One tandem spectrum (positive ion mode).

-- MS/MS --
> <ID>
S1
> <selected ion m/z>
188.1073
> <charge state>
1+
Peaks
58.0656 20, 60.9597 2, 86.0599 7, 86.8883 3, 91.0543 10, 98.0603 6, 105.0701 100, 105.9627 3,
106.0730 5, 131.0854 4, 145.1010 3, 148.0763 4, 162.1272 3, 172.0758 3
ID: Composition C12H14NO+; not identified further. Elutes at 213 s.
Annotated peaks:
  m/z 131.0854 C10H11+
  m/z 105.0701 C8H9+
  m/z 98.0603 C5H8NO+
  m/z 91.0543 C7H7+
  m/z 86.0599 C4H8NO+
  m/z 58.0656 C3H8N+

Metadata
Species: Homo sapiens
MS platform: Q Exactive
Material: tooth crown (enamel and dentin)
Treatment: hydrogen peroxide bleaching
Method: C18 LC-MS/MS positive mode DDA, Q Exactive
Study: phase 3 300 human teeth samples
Tags: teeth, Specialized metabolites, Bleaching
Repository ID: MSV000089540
